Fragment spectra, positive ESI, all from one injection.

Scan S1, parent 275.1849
- LARGE [over 25%]: 81.0700 [C6H9+] / 95.0855 [C7H11+] / 133.1011 [C10H13+] / 161.1325 [C12H17+] / 179.1431 [C12H19O+ (C2H8O4 lost)] / 197.1536 [C12H21O2+ (C2H6O3 lost)] / 239.1640 [C14H23O3+ (2 H2O lost)]
- SMALL [up to 25%]: 67.0546 [C5H7+] / 79.0544 [C6H7+] / 93.0699 [C7H9+] / 97.0648 [C6H9O+] / 119.0855 [C9H11+] / 121.1012 [C9H13+] / 230.1575
C14H27O5+; most likely C14H26O5 as [M+H]+. No structure assigned. Confidence 0.99. Retention time: 208 s.

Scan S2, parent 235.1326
- LARGE [over 25%]: 81.0701 [C6H9+] / 93.0700 [C7H9+] / 97.1012 / 105.0698 [C8H9+] / 107.0855 [C8H11+] / 125.0960 / 133.1012 [C10H13+] / 161.1325 [C12H17+ (C2H2O3 lost)] / 171.1167 [C13H15+ (CH2O2 + H2O lost)] / 175.1116 [C12H15O+ (C2H4O2 lost)] / 189.1273 [C13H17O+ (CH2O2 lost)] / 217.1224 [C14H17O2+ (H2O lost)] / 235.1328 [C14H19O3+ (precursor)]
- SMALL [up to 25%]: 147.1168 [C11H15+ (C3H4O3 lost)]
Level 3: related to the [M+H]+ ion of parthenolide, C=C1C(=O)OC2C1CCC(C)=CCCC1(C)OC21, with -CH2 (-14.0157 Da). Formula C14H18O3, [M+H]+. The scaffold is a hypothesis. Retention time: 208 s.

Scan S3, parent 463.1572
- LARGE [over 25%]: 287.1248 [C15H20NaO4+] / 463.1573 [C21H28NaO10+ (precursor)]
- SMALL [up to 25%]: 61.0400 / 85.0284 [C4H5O2+] / 101.0233 [C4H5O3+] / 109.1011 [C8H13+] / 163.1115 [C11H15O+] / 191.1066 [C12H15O2+] / 199.0212 [C6H8NaO6+] / 209.1170 [C12H17O3+] / 227.1283 [C12H19O4+] / 287.0567 / 288.1277
C21H28NaO10+; most likely C21H28O10 as [M+Na]+. No structure assigned. Confidence 0.96. Retention time: 209 s.

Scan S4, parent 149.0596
- LARGE [over 25%]: 91.0542 [C7H7+ (C2H2O2 lost)] / 93.0699 [C7H9+ (C2O2 lost)] / 121.0648 [C8H9O+ (CO lost)] / 149.0598 [C9H9O2+ (precursor)]
- SMALL [up to 25%]: 55.0183 [C3H3O+ (C6H6O lost)] / 79.0544 [C6H7+ (C3H2O2 lost)] / 81.0701 / 86.0601 / 95.0491 [C6H7O+ (C3H2O lost)] / 103.0541 [C8H7+ (CH2O2 lost)] / 107.0854 / 108.0443 / 121.1010 / 126.0549
Ion formula C9H9O2+; adduct and structure open. Confidence 0.99. Retention time: 211 s.

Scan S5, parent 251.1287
- LARGE [over 25%]: 81.0700 [C6H9+] / 85.0285 [C4H5O2+] / 123.1168 [C9H15+] / 141.1273 / 167.1067 [C10H15O2+ (C4H4O2 lost)] / 233.1174 [C14H17O3+ (H2O lost)] / 251.1274 [C14H19O4+ (precursor)]
- SMALL [up to 25%]: 67.0546 [C5H7+] / 121.1011 [C9H13+] / 149.0962 [C10H13O+] / 187.1118 [C13H15O+ (CH2O2 + H2O lost)] / 191.1067 [C12H15O2+ (C2H4O2 lost)] / 205.1229 [C13H17O2+ (CH2O2 lost)] / 215.1066 [C14H15O2+ (2 H2O lost)]
Ion formula C14H19O4+; adduct and structure open. Confidence 1.00. Retention time: 216 s.

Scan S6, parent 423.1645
- LARGE [over 25%]: 151.0754 [C9H11O2+] / 247.1327 [C15H19O3+]
- SMALL [up to 25%]: 125.0962 [C8H13O+] / 133.1011 [C10H13+] / 141.0182 [C6H5O4+] / 147.1169 [C11H15+] / 175.1115 [C12H15O+] / 193.1223 [C12H17O2+] / 194.1257 / 229.1221 [C15H17O2+] / 229.1437 [C12H21O4+] / 230.1464 / 248.1362 / 363.2169
Ion formula C21H27O9+; adduct and structure open. Confidence 0.98. Retention time: 216 s.

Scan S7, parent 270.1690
- LARGE [over 25%]: 93.0699 [C7H9+] / 95.0855 [C7H11+] / 119.0856 [C9H11+] / 121.1012 [C9H13+] / 133.1010 [C10H13+] / 149.1326 [C11H17+] / 171.1168 [C13H15+ (CH9NO4 lost)] / 177.1275 [C12H17O+ (C2H7NO3 lost)] / 189.1275 [C13H17O+ (CH7NO3 lost)] / 217.1225 [C14H17O2+ (2 H2O + NH3 lost)] / 225.1025 / 233.1171 / 235.1329 [C14H19O3+ (H2O + NH3 lost)] / 253.1432 [C14H21O4+ (NH3 lost)]
Ion formula C14H24NO4+; adduct and structure open. Confidence 0.96. Retention time: 218 s.

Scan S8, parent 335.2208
- LARGE [over 25%]: 229.1950 [C17H25+] / 253.1948 [C19H25+ (CH6O4 lost)] / 271.2052 [C19H27O+ (CH2O2 + H2O lost)] / 299.1997 [C20H27O2+ (2 H2O lost)] / 317.2106 [C20H29O3+ (H2O lost)] / 335.2212 [C20H31O4+ (precursor)]
- SMALL [up to 25%]: 95.0855 [C7H11+] / 107.0855 [C8H11+] / 109.1012 [C8H13+] / 121.1011 [C9H13+] / 135.1167 [C10H15+] / 145.1011 [C11H13+] / 147.1168 [C11H15+] / 173.1324 [C13H17+]
Ion formula C20H31O4+; adduct and structure open. Confidence 1.00. Retention time: 219 s.

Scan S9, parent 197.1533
- LARGE [over 25%]: 81.0700 [C6H9+] / 95.0855 [C7H11+] / 119.0855 [C9H11+ (C3H10O2 lost)] / 135.1167 [C10H15+ (C2H6O2 lost)] / 137.1325 [C10H17+ (C2H4O2 lost)] / 161.1324 [C12H17+ (2 H2O lost)] / 179.1429 [C12H19O+ (H2O lost)]
- SMALL [up to 25%]: 67.0546 [C5H7+] / 93.0699 [C7H9+] / 105.0698 [C8H9+ (C4H12O2 lost)] / 121.0284 / 121.1012 [C9H13+ (C3H8O2 lost)] / 133.1011 [C10H13+ (C2H8O2 lost)] / 152.0816
Ion formula C12H21O2+; adduct and structure open. Confidence 1.00. Retention time: 219 s.

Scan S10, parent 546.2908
- LARGE [over 25%]: 271.2051 [C19H27O+] / 299.1998 [C20H27O2+] / 317.2108 [C20H29O3+] / 335.2212 [C20H31O4+]
- SMALL [up to 25%]: 85.0284 [C4H5O2+] / 95.0854 [C7H11+] / 109.1011 [C8H13+] / 114.0662 / 145.1015 [C11H13+] / 147.1171 [C11H15+] / 229.1952 [C17H25+] / 253.1945 [C19H25+] / 289.2157 [C19H29O2+] / 336.2245
C26H44NO11+; most likely C26H40O11 as [M+NH4]+. No structure assigned. Confidence 0.99. Retention time: 220 s.

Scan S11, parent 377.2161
- LARGE [over 25%]: 81.0700 [C6H9+] / 95.0855 [C7H11+] / 121.0647 [C8H9O+] / 173.1324 [C13H17+] / 191.1430 [C13H19O+] / 201.1273 [C14H17O+] / 209.1537 [C13H21O2+] / 219.1381 / 237.1485 / 255.1588 [C14H23O4+]
- SMALL [up to 25%]: 67.0546 [C5H7+] / 107.0854 [C8H11+] / 135.0802 [C9H11O+] / 167.1429 [C11H19O+]
C18H33O8+; most likely C18H32O8 as [M+H]+. No structure assigned. Confidence 0.98. Retention time: 220 s.

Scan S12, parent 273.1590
- LARGE [over 25%]: 84.0809 [C5H10N+] / 144.0808 [C10H10N+] / 210.1277 [C15H16N+ (CH5NO2 lost)] / 273.1594 [C16H21N2O2+ (precursor)]
- SMALL [up to 25%]: 130.0863 [C6H12NO2+] / 156.0807 [C11H10N+] / 211.1313 / 228.1384 [C15H18NO+ (CH3NO lost)]
C16H21N2O2+; most likely C16H20N2O2 as [M+H]+. No structure assigned. Confidence 0.93. Retention time: 221 s.

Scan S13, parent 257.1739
- LARGE [over 25%]: 71.0494 [C4H7O+] / 81.0700 [C6H9+] / 87.0441 [C4H7O2+] / 93.0698 [C7H9+] / 95.0855 [C7H11+] / 99.0441 [C5H7O2+] / 105.0699 [C8H9+] / 119.0855 [C9H11+] / 133.1011 [C10H13+] / 161.1324 [C12H17+ (C2H8O4 lost)] / 175.1482 [C13H19+ (CH6O4 lost)] / 193.1588 [C13H21O+ (CH2O2 + H2O lost)] / 203.1429 [C14H19O+ (3 H2O lost)] / 221.1538 [C14H21O2+ (2 H2O lost)]
Ion formula C14H25O4+; adduct and structure open. Confidence 0.99. Retention time: 222 s.

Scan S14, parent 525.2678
- LARGE [over 25%]: 141.0182 [C6H5O4+] / 203.0703 [C12H11O3+] / 253.1951 [C19H25+] / 271.2054 [C19H27O+] / 288.1590 / 313.2151 [C21H29O2+] / 331.2264 [C21H31O3+] / 349.2370 [C21H33O4+]
- SMALL [up to 25%]: 149.1327 [C11H17+] / 159.0287 [C6H7O5+] / 161.0960 [C11H13O+] / 283.2050 [C20H27O+] / 295.2046 [C21H27O+] / 332.2289
C27H41O10+; most likely C27H40O10 as [M+H]+. No structure assigned. Likely class: Steroids and steroid derivatives. Confidence 0.91. Retention time: 223 s.
Structure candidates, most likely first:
  CC12CC(=O)C3C(CCC4CC(OC5OC(C(=O)O)C(O)C(O)C5O)CCC43C)C1CCC2C(=O)CO as [M+H]+ (0.17)
  Cortolone-3-glucuronide, CC12CC(OC3OC(C(=O)O)C(O)C(O)C3O)CCC1CCC1C2C(=O)CC2(C)C1CCC2(O)C(O)CO as [M+H-H2O]+ (0.11)
  CC12CC(=O)C3C(CCC4CC(O)CCC43C)C1CCC2C(=O)COC1OC(C(=O)O)C(O)C(O)C1O as [M+H]+ (0.10)
  not listed (0.62)

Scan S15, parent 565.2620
- LARGE [over 25%]: 389.2303 [C21H34NaO5+]
- SMALL [up to 25%]: 137.0596 [C8H9O2+] / 199.0222 / 389.1254 / 390.2314 / 565.2620 [C27H42NaO11+ (precursor)]
C27H42NaO11+; most likely C27H42O11 as [M+Na]+. No structure assigned. Likely class: Steroids and steroid derivatives. Confidence 0.96. Retention time: 223 s.
Structure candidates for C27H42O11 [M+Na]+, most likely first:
  Cortolone-3-glucuronide, CC12CC(OC3OC(C(=O)O)C(O)C(O)C3O)CCC1CCC1C2C(=O)CC2(C)C1CCC2(O)C(O)CO (0.21)
  CC12CCC(O)CC1CCC1C2C(O)CC2(C)C1CCC2(O)C(=O)COC1OC(C(=O)O)C(O)C(O)C1O (0.11)
  CC12CCC(OC3OC(C(=O)O)C(O)C(O)C3O)CC1CCC1C2C(O)CC2(C)C1CCC2(O)C(=O)CO (0.08)
  CC12CC(=O)C(OC3OC(C(=O)O)C(O)C(O)C3O)CC1CCC1C2C(O)CC2(C)C1CCC2(O)CCO (0.05)
  not listed (0.55)

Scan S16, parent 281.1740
- LARGE [over 25%]: 81.0700 [C6H9+] / 93.0699 [C7H9+] / 95.0855 [C7H11+] / 97.0647 [C6H9O+] / 107.0855 [C8H11+] / 111.0803 [C7H11O+] / 119.0855 [C9H11+] / 121.1012 [C9H13+] / 135.0803 [C9H11O+] / 137.0960 [C9H13O+] / 149.0962 [C10H13O+] / 185.1323 [C14H17+ (C2H8O4 lost)] / 245.1534 [C16H21O2+ (2 H2O lost)] / 263.1635 [C16H23O3+ (H2O lost)]
Ion formula C16H25O4+; adduct and structure open. Confidence 1.00. Retention time: 226 s.

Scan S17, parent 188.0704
- LARGE [over 25%]: 146.0600 [C9H8NO+ (C2H2O lost)] / 174.0549 [C10H8NO2+ (CH2 lost)] / 188.0706 [C11H10NO2+ (precursor)]
- SMALL [up to 25%]: 145.1011 / 147.0636
Ion formula C11H10NO2+; adduct and structure open. Confidence 1.00. Retention time: 227 s.

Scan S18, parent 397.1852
- LARGE [over 25%]: 203.1431 [C14H19O+] / 221.1537 [C14H21O2+]
- SMALL [up to 25%]: 70.0654 / 85.0284 [C4H5O2+] / 95.0856 [C7H11+] / 97.0647 [C6H9O+] / 100.0757 / 119.0854 [C9H11+] / 133.1012 [C10H13+] / 147.0803 [C10H11O+] / 161.0963 [C11H13O+] / 161.1324 [C12H17+] / 169.1335 / 185.1323 [C14H17+]
C20H29O8+; most likely C20H28O8 as [M+H]+. No structure assigned. Confidence 0.92. Retention time: 227 s.

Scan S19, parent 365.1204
- LARGE [over 25%]: 81.0701 [C6H9+] / 85.0285 [C4H5O2+] / 107.0855 [C8H11+] / 123.1166 [C9H15+] / 147.1168 [C11H15+] / 189.0889 [C10H14NaO2+] / 189.1640 / 199.0213 [C6H8NaO6+]
- SMALL [up to 25%]: 67.0545 [C5H7+] / 93.0698 [C7H9+] / 95.0853 [C7H11+] / 109.1011 [C8H13+] / 135.1169 [C10H15+] / 181.0112 [C6H6NaO5+]
C16H22NaO8+; most likely C16H22O8 as [M+Na]+. No structure assigned. Confidence 0.95. Retention time: 228 s.

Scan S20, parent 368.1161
- LARGE [over 25%]: 203.0701 [C12H11O3+] / 288.1588 [C17H22NO3+ (SO3 lost)]
- SMALL [up to 25%]: 84.0808 [C5H10N+] / 86.0965 [C5H12N+] / 112.0756 [C6H10NO+] / 137.0597 [C8H9O2+] / 152.1069 [C9H14NO+] / 175.0753 [C11H11O2+] / 204.0737 / 289.1621 / 368.1161 [C17H22NO6S+ (precursor)]
C17H22NO6S+; most likely C17H21NO6S as [M+H]+. No structure assigned. Confidence 0.99. Retention time: 230 s.
Structure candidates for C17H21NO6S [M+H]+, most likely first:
  COc1cc(C=CC=CC(=O)N2CCCCC2)ccc1OS(=O)(=O)O (in silico) (0.21)
  not listed (0.79)

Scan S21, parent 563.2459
- LARGE [over 25%]: 199.0215 [C6H8NaO6+] / 387.2148 [C21H32NaO5+]
- SMALL [up to 25%]: 81.0700 [C6H9+] / 85.0284 [C4H5O2+] / 274.1428 / 388.2163 / 563.2443 [C27H40NaO11+ (precursor)]
C27H40NaO11+; most likely C27H40O11 as [M+Na]+. No structure assigned. Confidence 0.93. Retention time: 231 s.
Structure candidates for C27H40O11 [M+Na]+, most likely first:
  Tetrahydroaldosterone-3-glucuronide, CC12CCC(OC3OC(C(=O)O)C(O)C(O)C3O)CC1CCC1C2C2CC3(C(O)O2)C(C(=O)CO)CCC13 (0.16)
  CC12CCC(O)CC1CCC1C2C(=O)CC2(C)C1CCC2(O)C(=O)COC1OC(C(=O)O)C(O)C(O)C1O (0.12)
  not listed (0.72)

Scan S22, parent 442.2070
- LARGE [over 25%]: 230.1254 / 231.1380 [C15H19O2+] / 249.1483 [C15H21O3+]
- SMALL [up to 25%]: 59.0495 [C3H7O+] / 105.0698 [C8H9+] / 109.1013 [C8H13+] / 117.0696 [C9H9+] / 159.1173 [C12H15+] / 185.1323 [C14H17+] / 203.1070 [C13H15O2+] / 213.1272 [C15H17O+] / 229.1219 [C15H17O2+] / 250.1520 / 265.1408
C21H32NO9+; most likely C21H28O9 as [M+NH4]+. No structure assigned. Confidence 0.96. Retention time: 235 s.

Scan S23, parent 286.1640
- LARGE [over 25%]: 121.0646 [C8H9O+] / 145.1011 [C11H13+] / 169.1010 [C13H13+] / 173.0959 [C12H13O+] / 187.1116 [C13H15O+ (CH9NO4 lost)] / 189.1272 [C13H17O+ (CH7NO4 lost)] / 191.1064 [C12H15O2+ (C2H9NO3 lost)] / 205.1221 [C13H17O2+ (CH7NO3 lost)] / 215.1066 [C14H15O2+ (H9NO3 lost)] / 233.1170 [C14H17O3+ (2 H2O + NH3 lost)] / 251.1273 [C14H19O4+ (H2O + NH3 lost)]
- SMALL [up to 25%]: 131.0854 [C10H11+] / 149.0596 [C9H9O2+] / 155.0854 [C12H11+]
Ion formula C14H24NO5+; adduct and structure open. Confidence 0.96. Retention time: 238 s.

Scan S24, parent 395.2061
- LARGE [over 25%]: 145.1011 [C11H13+] / 159.1168 [C12H15+] / 201.1636 [C15H21+] / 219.1743 [C15H23O+]
- SMALL [up to 25%]: 81.0700 [C6H9+] / 85.0284 [C4H5O2+] / 93.0699 [C7H9+] / 95.0855 [C7H11+] / 105.0698 [C8H9+] / 107.0854 [C8H11+] / 119.0855 [C9H11+] / 121.1011 [C9H13+] / 131.0855 [C10H11+] / 161.1324 [C12H17+]
Ion formula probably C21H31O7+. Confidence 0.81. Retention time: 238 s.

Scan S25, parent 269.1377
- LARGE [over 25%]: 121.0647 [C8H9O+] / 131.0854 [C10H11+] / 135.0803 [C9H11O+] / 145.1011 [C11H13+] / 149.0597 [C9H9O2+] / 169.1010 [C13H13+] / 173.0960 [C12H13O+ (C2H8O4 lost)] / 187.1116 [C13H15O+ (CH6O4 lost)] / 189.1273 [C13H17O+ (CH4O4 lost)] / 191.1065 [C12H15O2+ (C2H6O3 lost)] / 205.1222 [C13H17O2+ (CH2O2 + H2O lost)] / 215.1067 [C14H15O2+ (3 H2O lost)] / 233.1171 [C14H17O3+ (2 H2O lost)] / 251.1275 [C14H19O4+ (H2O lost)]
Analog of Verrucarol (CC1=CC2OC3CC(O)C(C)(C2(CO)CC1)C31CO1); mass difference +1.9793, +O -CH2. That gives C14H20O5 ([M+H]+). The link is tentative. Retention time: 238 s.

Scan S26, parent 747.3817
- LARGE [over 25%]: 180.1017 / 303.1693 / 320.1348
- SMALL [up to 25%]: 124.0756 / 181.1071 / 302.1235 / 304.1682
Not annotated. Retention time: 239 s.

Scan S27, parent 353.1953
- LARGE [over 25%]: 197.0807 [C10H13O4+]
- SMALL [up to 25%]: 81.0700 [C6H9+] / 86.0964 / 93.0698 [C7H9+] / 95.0857 [C7H11+] / 151.0755 [C9H11O2+] / 169.0862 [C9H13O3+] / 189.0545 [C11H9O3+] / 198.0840 / 274.1432 / 293.1373 [C16H21O5+ (C3H8O lost)] / 353.1907
C19H29O6+; most likely C19H28O6 as [M+H]+. No structure assigned. Confidence 0.80. Retention time: 242 s.
Structure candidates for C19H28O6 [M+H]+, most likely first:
  COC1=C(OC)C(=O)C(CCCCCCCCCC(=O)O)=C(C)C1=O (0.08)
  COc1c(O)c(C)c(CC=C(C)CCCC(C)C(=O)O)c(O)c1OC (in silico) (0.03)
  not listed (0.89)

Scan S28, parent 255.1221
- LARGE [over 25%]: 135.0803 [C9H11O+] / 195.1015 [C11H15O3+ (C2H4O2 lost)] / 219.1379
- SMALL [up to 25%]: 81.0700 [C6H9+] / 85.0284 [C4H5O2+] / 93.0698 [C7H9+] / 95.0854 [C7H11+] / 107.0854 [C8H11+] / 121.0647 [C8H9O+] / 173.1325 / 177.0907 [C11H13O2+ (C2H6O3 lost)] / 191.1425 / 201.1268 / 237.1482
C13H19O5+; most likely C13H18O5 as [M+H]+. No structure assigned. Confidence 0.93. Retention time: 245 s.
Structure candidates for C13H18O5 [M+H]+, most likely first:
  3,4-dimethyl-5-carboxyethyl-2-furanbutanoic acid, Cc1c(CCCC(=O)O)oc(CCC(=O)O)c1C (0.35)
  4-methyl-5-carboxyethyl-2-furanpentanoic acid, Cc1cc(CCCCC(=O)O)oc1CCC(=O)O (0.10)
  not listed (0.55)

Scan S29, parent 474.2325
- LARGE [over 25%]: 161.1323 [C12H17+] / 185.1322 [C14H17+] / 203.1431 [C14H19O+] / 203.1794 [C15H23+] / 221.1536 [C14H21O2+] / 245.1532 [C16H21O2+] / 263.1637 [C16H23O3+]
- SMALL [up to 25%]: 81.0700 [C6H9+] / 95.0855 [C7H11+] / 109.1010 [C8H13+] / 133.1011 [C10H13+] / 145.1012 [C11H13+] / 159.1165 [C12H15+] / 237.1849 [C15H25O2+]
C22H36NO10+; most likely C22H32O10 as [M+NH4]+. No structure assigned. Confidence 0.93. Retention time: 246 s.

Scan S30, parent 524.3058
- LARGE [over 25%]: 141.0181 [C6H5O4+] / 149.1324 [C11H17+] / 195.1377 [C12H19O2+] / 213.1483 [C12H21O3+] / 277.2154 [C18H29O2+]
- SMALL [up to 25%]: 67.0545 [C5H7+] / 81.0699 [C6H9+] / 93.0698 [C7H9+] / 133.1010 [C10H13+] / 135.1166 [C10H15+] / 159.1167 [C12H15+] / 173.1171 [C9H17O3+] / 177.1272 [C12H17O+] / 295.2257 [C18H31O3+]
C24H46NO11+; most likely C24H42O11 as [M+NH4]+. No structure assigned. Confidence 0.98. Retention time: 246 s.

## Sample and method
Organism or sample type: Homo sapiens
Mass spectrometer: Q Exactive
Preparation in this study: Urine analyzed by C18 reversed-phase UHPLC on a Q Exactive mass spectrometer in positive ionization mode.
Run details: method: C18 RP-UHPLC positive mode, Q Exactive; clinical group: type 1 diabetes; material: urine
Study: SEED Grants - - Urine
Tags: GNPS, Urine, SEED Grants, Metabolomics
